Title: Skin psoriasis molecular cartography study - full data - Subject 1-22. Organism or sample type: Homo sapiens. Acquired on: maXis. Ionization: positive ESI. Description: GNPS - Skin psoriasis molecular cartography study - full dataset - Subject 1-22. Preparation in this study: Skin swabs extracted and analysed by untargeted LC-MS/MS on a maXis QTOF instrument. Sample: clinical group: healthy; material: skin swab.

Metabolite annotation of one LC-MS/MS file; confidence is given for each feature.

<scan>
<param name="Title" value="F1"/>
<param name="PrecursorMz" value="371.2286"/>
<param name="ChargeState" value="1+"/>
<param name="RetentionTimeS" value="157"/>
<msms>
  <pt x="89.059" I="23" assignment="C4H9O2+"/>
  <pt x="90.062" I="6"/>
  <pt x="133.086" I="30" assignment="C6H13O3+"/>
  <pt x="133.147" I="2"/>
  <pt x="177.112" I="19" assignment="C8H17O4+ loss of C8H18O5"/>
  <pt x="178.113" I="9"/>
  <pt x="180.067" I="4"/>
  <pt x="181.054" I="6"/>
  <pt x="221.146" I="3"/>
  <pt x="229.057" I="4"/>
  <pt x="229.139" I="5"/>
  <pt x="240.157" I="3"/>
  <pt x="255.974" I="4"/>
  <pt x="265.163" I="3" assignment="C12H25O6+ loss of C4H10O3"/>
  <pt x="283.175" I="3" assignment="C12H27O7+ loss of C4H8O2"/>
  <pt x="284.029" I="5"/>
  <pt x="284.180" I="3"/>
  <pt x="327.201" I="8" assignment="C14H31O8+ loss of C2H4O"/>
  <pt x="355.207" I="6"/>
  <pt x="367.174" I="3"/>
  <pt x="369.149" I="4"/>
  <pt x="371.228" I="100" assignment="precursor"/>
</msms>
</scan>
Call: Ion formula C16H35O9+; adduct and structure open.

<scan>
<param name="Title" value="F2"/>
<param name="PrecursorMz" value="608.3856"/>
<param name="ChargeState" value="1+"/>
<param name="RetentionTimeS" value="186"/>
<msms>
  <pt x="89.059" I="7" assignment="C4H9O2+ (piece *CCOCCO)"/>
  <pt x="90.065" I="3"/>
  <pt x="131.072" I="4"/>
  <pt x="133.085" I="12" assignment="C6H13O3+ (piece *CCOCCOCCO)"/>
  <pt x="134.094" I="5"/>
  <pt x="147.065" I="2" assignment="C6H11O4+"/>
  <pt x="175.101" I="3"/>
  <pt x="177.112" I="12" assignment="C8H17O4+ (piece *CCOCCOCCOCCO)"/>
  <pt x="221.137" I="3" assignment="C10H21O5+ (piece *CCOCCOCCOCCOCCO)"/>
  <pt x="232.064" I="3" assignment="C5H14NO9+"/>
  <pt x="266.142" I="2"/>
  <pt x="281.142" I="2"/>
  <pt x="309.182" I="4"/>
  <pt x="354.235" I="2"/>
  <pt x="441.253" I="3"/>
  <pt x="509.046" I="2"/>
  <pt x="513.162" I="2"/>
  <pt x="529.018" I="3"/>
  <pt x="533.920" I="2"/>
  <pt x="546.100" I="3"/>
  <pt x="547.339" I="3"/>
  <pt x="568.115" I="2"/>
  <pt x="591.359" I="36" assignment="C26H55O14+ loss of NH3"/>
  <pt x="591.538" I="2"/>
  <pt x="592.359" I="8"/>
  <pt x="593.356" I="4"/>
  <pt x="606.271" I="2"/>
  <pt x="608.386" I="100" assignment="precursor"/>
</msms>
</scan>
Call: Best structure, with high confidence: HO-PEG13-OH, OCCOCCOCCOCCOCCOCCOCCOCCOCCOCCOCCOCCOCCO (C26H54O14, [M+NH4]+). Likely class: Organooxygen compounds.
Possible structures for C26H54O14 [M+NH4]+ (probability): HO-PEG13-OH, OCCOCCOCCOCCOCCOCCOCCOCCOCCOCCOCCOCCOCCO 100%; none of these 0%

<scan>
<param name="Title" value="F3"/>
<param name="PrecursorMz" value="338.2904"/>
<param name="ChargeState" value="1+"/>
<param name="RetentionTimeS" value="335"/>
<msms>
  <pt x="89.061" I="5"/>
  <pt x="133.080" I="6"/>
  <pt x="195.121" I="10"/>
  <pt x="239.080" I="4"/>
  <pt x="259.281" I="5"/>
  <pt x="321.265" I="100" assignment="C17H37O5+ loss of NH3"/>
  <pt x="322.269" I="15"/>
  <pt x="323.286" I="4"/>
  <pt x="336.214" I="7"/>
</msms>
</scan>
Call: Ion formula C17H40NO5+; adduct and structure open. This ion alone may not settle the call.

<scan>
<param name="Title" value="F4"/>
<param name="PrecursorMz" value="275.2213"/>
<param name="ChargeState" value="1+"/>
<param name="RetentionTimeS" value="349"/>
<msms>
  <pt x="95.078" I="12"/>
  <pt x="96.090" I="17"/>
  <pt x="123.115" I="14" assignment="C9H15+ loss of C6H16O4"/>
  <pt x="157.083" I="14"/>
  <pt x="165.171" I="13"/>
  <pt x="166.167" I="10"/>
  <pt x="183.175" I="84" assignment="C12H23O+ loss of C3H8O3"/>
  <pt x="184.181" I="20"/>
  <pt x="211.043" I="6"/>
  <pt x="219.202" I="15"/>
  <pt x="239.177" I="7"/>
  <pt x="257.209" I="100" assignment="C15H29O3+ loss of H2O"/>
  <pt x="258.216" I="16"/>
  <pt x="271.133" I="16"/>
  <pt x="273.190" I="16"/>
</msms>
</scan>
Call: Lipid MG 12:0 (C15H30O4, [M+H]+); chains and positions are not fixed.

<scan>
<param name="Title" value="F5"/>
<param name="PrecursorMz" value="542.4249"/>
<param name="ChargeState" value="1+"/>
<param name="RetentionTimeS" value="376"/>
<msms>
  <pt x="89.060" I="8" assignment="C4H9O2+"/>
  <pt x="97.103" I="2"/>
  <pt x="103.072" I="2"/>
  <pt x="109.104" I="2"/>
  <pt x="117.091" I="2" assignment="C6H13O2+"/>
  <pt x="133.086" I="10" assignment="C6H13O3+"/>
  <pt x="155.186" I="2"/>
  <pt x="177.115" I="12" assignment="C11H15NO+•"/>
  <pt x="201.106" I="3"/>
  <pt x="221.142" I="6" assignment="C13H19NO2+•"/>
  <pt x="239.148" I="3" assignment="C10H23O6+"/>
  <pt x="243.232" I="7" assignment="C15H31O2+"/>
  <pt x="244.236" I="3"/>
  <pt x="283.175" I="4" assignment="C12H27O7+"/>
  <pt x="287.255" I="4"/>
  <pt x="301.140" I="3"/>
  <pt x="307.252" I="2"/>
  <pt x="310.205" I="2"/>
  <pt x="327.202" I="4" assignment="C14H31O8+"/>
  <pt x="360.198" I="2"/>
  <pt x="371.222" I="7"/>
  <pt x="437.334" I="4"/>
  <pt x="523.344" I="3"/>
  <pt x="525.078" I="3"/>
  <pt x="525.402" I="34" assignment="C27H57O9+ loss of NH3"/>
  <pt x="526.398" I="15" assignment="C26H56NO9+ loss of CH4"/>
  <pt x="539.174" I="2"/>
  <pt x="542.429" I="100" assignment="precursor"/>
</msms>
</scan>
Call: Ion formula C27H60NO9+; adduct and structure open.

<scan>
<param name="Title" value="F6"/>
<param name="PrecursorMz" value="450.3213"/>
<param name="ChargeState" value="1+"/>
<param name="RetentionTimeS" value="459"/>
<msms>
  <pt x="99.086" I="8"/>
  <pt x="123.120" I="7"/>
  <pt x="127.144" I="8"/>
  <pt x="141.129" I="52"/>
  <pt x="149.023" I="100" assignment="C8H5O3+"/>
  <pt x="153.882" I="7"/>
  <pt x="167.039" I="7"/>
  <pt x="201.110" I="5"/>
  <pt x="203.173" I="7"/>
  <pt x="211.090" I="7"/>
  <pt x="261.185" I="11" assignment="C17H25O2+ loss of C9H19NO3"/>
  <pt x="275.161" I="40"/>
  <pt x="276.086" I="5"/>
  <pt x="289.142" I="7"/>
  <pt x="293.173" I="23" assignment="C17H25O4+ loss of C9H19NO"/>
  <pt x="305.146" I="6"/>
  <pt x="307.115" I="5"/>
  <pt x="335.194" I="5"/>
  <pt x="367.338" I="6"/>
  <pt x="407.231" I="5"/>
  <pt x="431.324" I="7"/>
  <pt x="433.300" I="8"/>
  <pt x="447.307" I="5"/>
  <pt x="448.360" I="7"/>
</msms>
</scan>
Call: Ion formula C26H44NO5+; adduct and structure open.

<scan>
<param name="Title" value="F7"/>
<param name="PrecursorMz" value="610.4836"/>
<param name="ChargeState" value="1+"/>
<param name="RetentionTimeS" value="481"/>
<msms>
  <pt x="285.007" I="5"/>
  <pt x="311.295" I="100" assignment="C20H39O2+"/>
  <pt x="312.296" I="34"/>
  <pt x="369.207" I="4"/>
  <pt x="593.471" I="15"/>
  <pt x="594.438" I="5"/>
  <pt x="610.486" I="31" assignment="precursor"/>
</msms>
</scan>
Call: C32H68NO9+; most likely C32H64O9 as [M+NH4]+. No structure assigned.
Possible structures for C32H64O9 [M+NH4]+ (probability): CCCCCCCCCCCCCCCCCC(=O)OCCOCCOCCOCCOCCOCCOCCO 57%; none of these 43%
